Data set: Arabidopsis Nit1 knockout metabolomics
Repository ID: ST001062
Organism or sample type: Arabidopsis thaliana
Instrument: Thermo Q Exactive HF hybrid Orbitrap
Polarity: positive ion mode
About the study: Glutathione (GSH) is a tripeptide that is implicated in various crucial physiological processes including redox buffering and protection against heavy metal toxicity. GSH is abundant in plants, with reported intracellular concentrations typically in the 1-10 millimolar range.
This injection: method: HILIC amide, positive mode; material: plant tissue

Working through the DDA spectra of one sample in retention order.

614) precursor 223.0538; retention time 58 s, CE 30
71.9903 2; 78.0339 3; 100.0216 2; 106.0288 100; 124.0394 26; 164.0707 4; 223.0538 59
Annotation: Likely formula C10H10N2O2S ([M+H]+, ion C10H11N2O2S+). Estimated probability 0.98.
Assigned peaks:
- 106.0288: C6H4NO+
- 124.0394: C6H6NO2+
- 223.0538: C10H11N2O2S+ precursor
Candidates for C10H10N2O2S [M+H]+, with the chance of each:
- 3-thiocyanatopropyl pyridine-3-carboxylate, N#CSCCCOC(=O)c1cccnc1, p=21%
- O=C(OCCCN=C=S)c1cccnc1 (in silico), p=15%
- none of these, p=64%

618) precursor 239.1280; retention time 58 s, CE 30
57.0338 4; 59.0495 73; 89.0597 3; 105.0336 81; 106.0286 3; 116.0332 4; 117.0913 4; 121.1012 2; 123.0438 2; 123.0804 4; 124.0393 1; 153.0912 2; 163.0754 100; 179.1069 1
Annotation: Likely formula C13H18O4 ([M+H]+, ion C13H19O4+). Estimated probability 0.97.
Assigned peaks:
- 59.0495: C3H7O+
- 105.0336: C7H5O+
- 117.0913: C6H13O2+
- 163.0754: C10H11O2+
Candidates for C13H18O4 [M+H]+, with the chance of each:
- 2-[2-(2-methoxyethoxy)ethoxy]-1-phenylethanone, COCCOCCOCC(=O)c1ccccc1, p=14%
- 1-(2-hydroxypropoxy)propan-2-yl benzoate, CC(O)COCC(C)OC(=O)c1ccccc1, p=9%
- none of these, p=77%

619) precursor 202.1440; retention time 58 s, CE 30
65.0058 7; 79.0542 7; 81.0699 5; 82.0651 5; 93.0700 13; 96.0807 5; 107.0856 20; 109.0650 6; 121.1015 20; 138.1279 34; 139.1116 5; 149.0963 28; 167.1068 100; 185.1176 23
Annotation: The ion is C10H20NO3+. Estimated probability 1.00.
Assigned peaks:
- 79.0542: C6H7+
- 81.0699: C6H9+
- 93.0700: C7H9+
- 107.0856: C8H11+
- 109.0650: C7H9O+
- 121.1015: C9H13+
- 139.1116: C9H15O+
- 149.0963: C10H13O+
- 167.1068: C10H15O2+
- 185.1176: C10H17O3+

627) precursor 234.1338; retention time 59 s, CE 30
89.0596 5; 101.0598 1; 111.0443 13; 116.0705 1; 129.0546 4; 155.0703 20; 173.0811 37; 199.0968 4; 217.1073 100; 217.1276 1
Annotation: The ion is C10H20NO5+. Estimated probability 1.00.
Assigned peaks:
- 89.0596: C4H9O2+
- 111.0443: C6H7O2+
- 155.0703: C8H11O3+
- 173.0811: C8H13O4+
- 199.0968: C10H15O4+
- 217.1073: C10H17O5+

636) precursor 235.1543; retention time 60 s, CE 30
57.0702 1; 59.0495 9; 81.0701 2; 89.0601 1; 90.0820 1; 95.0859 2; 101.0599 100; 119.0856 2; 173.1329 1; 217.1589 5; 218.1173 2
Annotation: Likely formula C11H22O5 ([M+H]+, ion C11H23O5+). Estimated probability 0.97.
Assigned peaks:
- 59.0495: C3H7O+
- 101.0599: C5H9O2+

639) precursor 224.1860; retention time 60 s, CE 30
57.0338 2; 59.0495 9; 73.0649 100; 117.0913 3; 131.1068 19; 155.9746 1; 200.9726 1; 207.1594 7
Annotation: Likely formula C10H22O4 ([M+NH4]+, ion C10H26NO4+). Estimated probability 0.98.
Assigned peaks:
- 59.0495: C3H7O+
- 73.0649: C4H9O+
- 131.1068: C7H15O2+
- 207.1594: C10H23O4+
Candidates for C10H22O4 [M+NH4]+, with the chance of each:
- COCC(C)OCC(C)OCC(C)O, p=25%
- none of these, p=75%

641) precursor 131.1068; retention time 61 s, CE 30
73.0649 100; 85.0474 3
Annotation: The ion is C7H15O2+. Estimated probability 1.00.
Assigned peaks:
- 73.0649: C4H9O+

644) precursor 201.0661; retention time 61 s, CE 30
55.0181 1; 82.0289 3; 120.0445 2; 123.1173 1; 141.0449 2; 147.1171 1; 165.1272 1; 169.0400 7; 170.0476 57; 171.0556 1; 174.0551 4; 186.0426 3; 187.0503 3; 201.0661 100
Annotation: The ion is C11H9N2O2+. Estimated probability 0.98.
Assigned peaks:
- 82.0289: C4H4NO+
- 170.0476: C10H6N2O+•
- 174.0551: C10H8NO2+
- 187.0503: C10H7N2O2+
- 201.0661: C11H9N2O2+ precursor

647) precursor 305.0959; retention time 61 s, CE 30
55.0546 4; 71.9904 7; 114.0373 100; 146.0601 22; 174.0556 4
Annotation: Likely formula C15H16N2O3S ([M+H]+, ion C15H17N2O3S+). Estimated probability 0.95.
Assigned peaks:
- 55.0546: C4H7+
- 71.9904: C2H2NS+
- 114.0373: C5H8NS+
- 146.0601: C9H8NO+
Candidates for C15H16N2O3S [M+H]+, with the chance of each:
- O=C(Cc1c[nH]c2ccc(O)cc12)OCCCCN=C=S (in silico), p=15%
- none of these, p=85%

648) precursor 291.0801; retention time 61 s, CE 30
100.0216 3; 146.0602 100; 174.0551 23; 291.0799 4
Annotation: Likely formula C14H14N2O3S ([M+H]+, ion C14H15N2O3S+). Estimated probability 0.98.
Assigned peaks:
- 146.0602: C9H8NO+
- 174.0551: C10H8NO2+
- 291.0799: C14H15N2O3S+ precursor

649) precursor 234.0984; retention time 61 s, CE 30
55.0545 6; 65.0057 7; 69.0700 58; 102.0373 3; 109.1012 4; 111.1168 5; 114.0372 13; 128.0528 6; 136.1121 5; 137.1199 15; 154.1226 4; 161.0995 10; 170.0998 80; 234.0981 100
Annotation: The ion is C10H20NOS2+. Estimated probability 1.00.
Assigned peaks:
- 55.0545: C4H7+
- 65.0057: CH5OS+
- 69.0700: C5H9+
- 102.0373: C4H8NS+
- 109.1012: C8H13+
- 111.1168: C8H15+
- 114.0372: C5H8NS+
- 128.0528: C6H10NS+
- 136.1121: C9H14N+
- 154.1226: C9H16NO+
- 161.0995: C8H17OS+
- 170.0998: C9H16NS+
- 234.0981: C10H20NOS2+ precursor

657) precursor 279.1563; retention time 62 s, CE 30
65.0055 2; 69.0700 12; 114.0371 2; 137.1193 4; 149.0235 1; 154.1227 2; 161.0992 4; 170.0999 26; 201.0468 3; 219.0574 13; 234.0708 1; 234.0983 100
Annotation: Ion C12H27N2OS2+; neutral C12H26N2OS2, RDBE 1; structure open.
Assigned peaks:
- 69.0700: C5H9+
- 170.0999: C9H16NS+
- 234.0983: C10H20NOS2+

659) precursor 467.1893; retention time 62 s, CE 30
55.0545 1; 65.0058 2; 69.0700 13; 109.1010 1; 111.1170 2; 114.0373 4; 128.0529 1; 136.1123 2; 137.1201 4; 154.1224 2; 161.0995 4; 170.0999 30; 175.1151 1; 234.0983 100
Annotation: Unknown.

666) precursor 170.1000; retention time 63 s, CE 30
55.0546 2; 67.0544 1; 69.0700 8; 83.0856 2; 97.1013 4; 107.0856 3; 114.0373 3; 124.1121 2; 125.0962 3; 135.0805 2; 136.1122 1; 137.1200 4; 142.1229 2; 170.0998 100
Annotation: The ion is C9H16NS+. Possibly formed in the source. Estimated probability 0.96.
Assigned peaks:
- 55.0546: C4H7+
- 67.0544: C5H7+
- 69.0700: C5H9+
- 83.0856: C6H11+
- 97.1013: C7H13+
- 107.0856: C8H11+
- 114.0373: C5H8NS+
- 124.1121: C8H14N+
- 136.1122: C9H14N+
- 170.0998: C9H16NS+ precursor

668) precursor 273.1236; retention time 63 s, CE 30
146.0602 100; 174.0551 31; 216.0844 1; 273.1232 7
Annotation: The ion is C15H17N2O3+. Estimated probability 0.94.
Assigned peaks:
- 146.0602: C9H8NO+
- 174.0551: C10H8NO2+
- 273.1232: C15H17N2O3+ precursor
Candidates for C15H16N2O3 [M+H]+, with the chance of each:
- 6-amino-3-(2-oxo-2-pyrrolidin-1-ylethyl)chromen-2-one, Nc1ccc2oc(=O)c(CC(=O)N3CCCC3)cc2c1, p=14%
- none of these, p=86%

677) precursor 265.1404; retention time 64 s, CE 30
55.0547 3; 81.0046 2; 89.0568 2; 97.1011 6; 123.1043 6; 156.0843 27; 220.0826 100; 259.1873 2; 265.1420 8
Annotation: The ion is C11H25N2OS2+. This ion alone may not settle the call. Estimated probability 0.93.
Assigned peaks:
- 97.1011: C7H13+
- 156.0843: C8H14NS+
- 220.0826: C9H18NOS2+
- 265.1420: C11H25N2OS2+ precursor

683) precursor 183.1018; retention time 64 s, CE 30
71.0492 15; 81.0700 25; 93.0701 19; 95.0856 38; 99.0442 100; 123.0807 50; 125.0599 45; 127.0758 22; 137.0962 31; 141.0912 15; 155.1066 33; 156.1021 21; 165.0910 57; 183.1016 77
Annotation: The ion is C10H15O3+. Estimated probability 1.00.
Assigned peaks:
- 71.0492: C4H7O+
- 81.0700: C6H9+
- 93.0701: C7H9+
- 95.0856: C7H11+
- 99.0442: C5H7O2+
- 123.0807: C8H11O+
- 125.0599: C7H9O2+
- 127.0758: C7H11O2+
- 137.0962: C9H13O+
- 141.0912: C8H13O2+
- 155.1066: C9H15O2+
- 165.0910: C10H13O2+
- 183.1016: C10H15O3+ precursor

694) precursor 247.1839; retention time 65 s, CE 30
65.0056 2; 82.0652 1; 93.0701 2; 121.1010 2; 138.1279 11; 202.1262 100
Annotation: The ion is C12H27N2OS+. Estimated probability 0.97.
Assigned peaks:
- 138.1279: C9H16N+
- 202.1262: C10H20NOS+

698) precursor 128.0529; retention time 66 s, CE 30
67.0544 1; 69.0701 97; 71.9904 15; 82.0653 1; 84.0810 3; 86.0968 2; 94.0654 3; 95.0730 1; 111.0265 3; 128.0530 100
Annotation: The ion is C6H10NS+. Estimated probability 1.00.
Assigned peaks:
- 69.0701: C5H9+
- 71.9904: C2H2NS+
- 128.0530: C6H10NS+ precursor

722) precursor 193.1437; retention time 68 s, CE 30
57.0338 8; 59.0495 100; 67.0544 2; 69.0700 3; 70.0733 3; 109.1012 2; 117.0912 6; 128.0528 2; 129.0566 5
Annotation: The ion is C9H21O4+. Class: Organooxygen compounds. Estimated probability 0.99.
Assigned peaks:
- 57.0338: C3H5O+
- 59.0495: C3H7O+
- 117.0912: C6H13O2+

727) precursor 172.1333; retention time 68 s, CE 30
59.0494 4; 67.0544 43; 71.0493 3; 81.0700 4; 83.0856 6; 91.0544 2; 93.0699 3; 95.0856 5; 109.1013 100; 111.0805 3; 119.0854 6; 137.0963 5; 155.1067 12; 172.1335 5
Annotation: The ion is C9H18NO2+. Estimated probability 1.00.
Assigned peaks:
- 67.0544: C5H7+
- 83.0856: C6H11+
- 95.0856: C7H11+
- 109.1013: C8H13+
- 119.0854: C9H11+
- 137.0963: C9H13O+
- 155.1067: C9H15O2+
- 172.1335: C9H18NO2+ precursor

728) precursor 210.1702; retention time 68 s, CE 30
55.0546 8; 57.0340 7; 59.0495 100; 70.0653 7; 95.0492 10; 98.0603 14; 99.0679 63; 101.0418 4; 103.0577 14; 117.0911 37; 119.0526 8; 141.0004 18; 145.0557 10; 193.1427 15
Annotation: The ion is C9H24NO4+. Class: Organooxygen compounds. Estimated probability 0.95.
Assigned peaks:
- 55.0546: C4H7+
- 57.0340: C3H5O+
- 59.0495: C3H7O+
- 95.0492: C6H7O+
- 117.0911: C6H13O2+
- 193.1427: C9H21O4+

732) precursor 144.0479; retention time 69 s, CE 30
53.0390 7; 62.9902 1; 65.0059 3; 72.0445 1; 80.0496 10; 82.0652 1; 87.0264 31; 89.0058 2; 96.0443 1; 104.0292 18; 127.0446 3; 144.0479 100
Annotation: The ion is C6H10NOS+. Estimated probability 0.99.
Assigned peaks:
- 53.0390: C4H5+
- 65.0059: CH5OS+
- 80.0496: C5H6N+
- 87.0264: C4H7S+
- 89.0058: C3H5OS+
- 144.0479: C6H10NOS+ precursor

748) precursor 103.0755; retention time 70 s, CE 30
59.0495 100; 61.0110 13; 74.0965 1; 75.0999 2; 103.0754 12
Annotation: The ion is C5H11O2+. Estimated probability 1.00.
Assigned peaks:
- 59.0495: C3H7O+
- 103.0754: C5H11O2+ precursor
Candidates, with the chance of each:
- 2,4-Dimethyl-1,3-dioxolane, CC1COC(C)O1 as [M+H]+, p=17%
- 2,2-dimethyl-1,3-dioxolane, CC1(C)OCCO1 as [M+H]+, p=4%
- 2-(2-Methoxyethoxy)ethanol, COCCOCCO as [M+H-H2O]+, p=3%
- none of these, p=76%

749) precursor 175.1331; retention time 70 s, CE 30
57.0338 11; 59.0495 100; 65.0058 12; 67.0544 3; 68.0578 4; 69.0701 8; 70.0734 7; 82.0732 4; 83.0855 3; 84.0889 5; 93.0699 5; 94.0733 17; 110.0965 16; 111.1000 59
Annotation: Likely formula C9H18O3 ([M+H]+, ion C9H19O3+). Estimated probability 0.91.
Assigned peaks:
- 57.0338: C3H5O+
- 59.0495: C3H7O+
- 69.0701: C5H9+
- 93.0699: C7H9+
Candidates, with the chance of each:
- 2,4,6-Triethyl-1,3,5-trioxane, CCC1OC(CC)OC(CC)O1 as [M+H]+, p=30%
- 2,5,8-trimethyl-1,4,7-trioxonane, CC1COC(C)COC(C)CO1 as [M+H]+, p=5%
- 2-[2-(2-hydroxypropoxy)propoxy]propan-1-ol, CC(O)COC(C)COC(C)CO as [M+H-H2O]+, p=4%
- 2,5,9-trimethyl-1,4,7-trioxonane, CC1COCC(C)OC(C)CO1 as [M+H]+, p=3%
- 2-(2-prop-1-enoxypropoxy)propan-1-ol, CC=COC(C)COC(C)CO as [M+H]+, p=3%
- none of these, p=55%

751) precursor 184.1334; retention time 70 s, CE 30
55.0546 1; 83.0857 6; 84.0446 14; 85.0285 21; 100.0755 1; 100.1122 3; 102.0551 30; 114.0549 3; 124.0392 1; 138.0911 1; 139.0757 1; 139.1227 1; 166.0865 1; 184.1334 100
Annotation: The ion is C10H18NO2+. Estimated probability 1.00.
Assigned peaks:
- 83.0857: C6H11+
- 84.0446: C4H6NO+
- 85.0285: C4H5O2+
- 100.1122: C6H14N+
- 102.0551: C4H8NO2+
- 114.0549: C5H8NO2+
- 184.1334: C10H18NO2+ precursor

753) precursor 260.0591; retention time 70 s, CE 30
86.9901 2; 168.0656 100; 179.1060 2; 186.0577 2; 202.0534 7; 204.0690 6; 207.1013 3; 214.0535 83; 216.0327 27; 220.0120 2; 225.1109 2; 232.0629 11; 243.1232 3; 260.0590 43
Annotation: The ion is C10H14NO5S+. Class: Carboxylic acids and derivatives. Estimated probability 0.98.
Assigned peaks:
- 168.0656: C8H10NO3+
- 202.0534: C8H12NO3S+
- 204.0690: C8H14NO3S+
- 214.0535: C9H12NO3S+
- 216.0327: C8H10NO4S+
- 260.0590: C10H14NO5S+ precursor

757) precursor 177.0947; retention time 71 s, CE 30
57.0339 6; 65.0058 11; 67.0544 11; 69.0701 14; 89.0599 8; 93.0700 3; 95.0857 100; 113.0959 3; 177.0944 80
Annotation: Likely formula C8H16O2S ([M+H]+, ion C8H17O2S+). Estimated probability 0.73.
Assigned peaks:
- 57.0339: C3H5O+
- 65.0058: CH5OS+
- 67.0544: C5H7+
- 69.0701: C5H9+
- 95.0857: C7H11+
- 177.0944: C8H17O2S+ precursor

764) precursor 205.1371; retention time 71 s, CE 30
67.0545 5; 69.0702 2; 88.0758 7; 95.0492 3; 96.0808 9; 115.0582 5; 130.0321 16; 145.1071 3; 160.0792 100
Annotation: Ion formula probably C9H21N2OS+. Estimated probability 0.83.
Assigned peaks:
- 67.0545: C5H7+
- 88.0758: C4H10NO+
- 96.0808: C6H10N+
- 115.0582: C6H11S+
- 160.0792: C7H14NOS+

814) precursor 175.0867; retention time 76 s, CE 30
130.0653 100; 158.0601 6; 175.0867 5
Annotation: Likely formula C10H10N2O ([M+H]+, ion C10H11N2O+). Class: Indoles and derivatives. Estimated probability 0.99.
Assigned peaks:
- 130.0653: C9H8N+
- 158.0601: C10H8NO+
- 175.0867: C10H11N2O+ precursor
Candidates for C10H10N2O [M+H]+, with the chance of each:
- indole-3-acetamide, NC(=O)Cc1c[nH]c2ccccc12, p=30%
- none of these, p=70%

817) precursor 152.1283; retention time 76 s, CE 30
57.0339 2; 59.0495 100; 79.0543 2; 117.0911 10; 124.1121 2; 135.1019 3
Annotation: Likely formula C6H14O3 ([M+NH4]+, ion C6H18NO3+). Class: Organooxygen compounds. Estimated probability 0.92.
Assigned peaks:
- 59.0495: C3H7O+
- 117.0911: C6H13O2+
Candidates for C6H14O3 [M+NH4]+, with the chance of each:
- poly(propylene glycol) macromolecule, CC(O)COC(C)CO, p=12%
- 1,1'-oxydi-2-propanol, CC(O)COCC(C)O, p=12%
- 3-(3-hydroxypropoxy)propan-1-ol, OCCCOCCCO, p=4%
- none of these, p=72%

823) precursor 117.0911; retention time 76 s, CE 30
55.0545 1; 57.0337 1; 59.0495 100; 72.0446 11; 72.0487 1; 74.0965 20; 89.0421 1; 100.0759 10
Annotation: The ion is C6H13O2+. Estimated probability 1.00.
Assigned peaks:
- 59.0495: C3H7O+

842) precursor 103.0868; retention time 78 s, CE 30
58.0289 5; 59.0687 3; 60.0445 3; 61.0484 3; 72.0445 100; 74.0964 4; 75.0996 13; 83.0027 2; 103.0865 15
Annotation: Likely formula C4H10N2O ([M+H]+, ion C4H11N2O+). Estimated probability 0.99.
Assigned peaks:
- 58.0289: C2H4NO+
- 72.0445: C3H6NO+
- 103.0865: C4H11N2O+ precursor
Candidates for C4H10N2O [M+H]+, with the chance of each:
- Trimethylurea, CNC(=O)N(C)C, p=22%
- none of these, p=78%
